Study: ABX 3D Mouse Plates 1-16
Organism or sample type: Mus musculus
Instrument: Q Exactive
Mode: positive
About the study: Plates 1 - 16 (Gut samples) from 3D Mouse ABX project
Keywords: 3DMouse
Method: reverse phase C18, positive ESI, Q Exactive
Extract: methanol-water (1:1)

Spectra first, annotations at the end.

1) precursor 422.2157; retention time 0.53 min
+++ (30-100%):
110.0715 [C5H8N3+]	266.1247 [C11H16N5O3+]
++ (5-30%):
70.0656 [C4H8N+]	72.0812 [C4H10N+]	155.0927 [C6H11N4O+]	249.0984 [C9H16KN5O+•]	288.1096	305.1359	323.1480 [C13H24KN4O3+ (loss of C5H9NO)]	394.2199
2) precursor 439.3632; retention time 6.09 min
+++ (30-100%):
158.0926 [C6H12N3O2+]	439.3648 [C24H47N4O3+ (precursor)]
++ (5-30%):
70.0655 [C4H8N+]	112.0869 [C5H10N3+]	113.0000	115.0867 [C5H11N2O+]	116.0708 [C5H10NO2+]	175.1193 [C6H15N4O2+]	299.2576	422.3355
3) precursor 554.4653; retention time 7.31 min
+++ (30-100%):
89.0598	133.0861	327.2021 [C14H31O8+]
++ (5-30%):
91.9278	177.1125	199.1447	239.1502 [C10H23O6+]	280.2038	327.1684
4) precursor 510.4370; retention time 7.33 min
+++ (30-100%):
89.0599	133.0861	283.1757 [C12H27O7+]
++ (5-30%):
88.0395	91.9270	104.1069	177.1124	184.0737	337.0137
+ (0-5%):
412.3571
5) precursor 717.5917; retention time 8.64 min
+++ (30-100%):
184.0733 [C5H15NO4P+]
++ (5-30%):
59.0496 [C3H7O+]	81.0701 [C6H9+]	86.0967 [C5H12N+]	91.9298	95.0855 [C7H11+]	575.5028
+ (0-5%):
71.0858 [C5H11+]	301.0376	634.9012

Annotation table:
1 (422.2157): The ion is C18H33KN5O4+. Another ion of the same compound would help confirm this.
2 (439.3632): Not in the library, but it fragments like C16:0 N-Acyl Arginine (CCCCCCCCCCCCCCCC(=O)NC(CCCN=C(N)N)C(=O)O) offset by +26.0157 = +C2H2. That gives C24H46N4O3 ([M+H]+). The scaffold is a hypothesis.
3 (554.4653): C29H64NO8+; most likely C29H60O8 as [M+NH4]+. No structure assigned.
Possible structures for C29H60O8 [M+NH4]+ (probability): CCCCCCCCCCCCCCCOCCOCCOCCOCCOCCOCCOCCO (0.24); CCCCCCCCCCCCCC(C)OCCOCCOCCOCCOCCOCCOCCO (in silico) (0.06); something else (0.70)
4 (510.4370): C27H60NO7+; most likely C27H56O7 as [M+NH4]+. No structure assigned.
Possible structures for C27H56O7 [M+NH4]+ (probability): CCCCCCCCCCCCCCCOCCOCCOCCOCCOCCOCCO (0.36); CCCCCCCCCCCCCC(C)OCCOCCOCCOCCOCCOCCO (in silico) (0.07); something else (0.57)
5 (717.5917): Fragments are those of a sphingomyelin. Mass fits SM 35:1;O2, C40H81N2O6P, as [M+H]+.
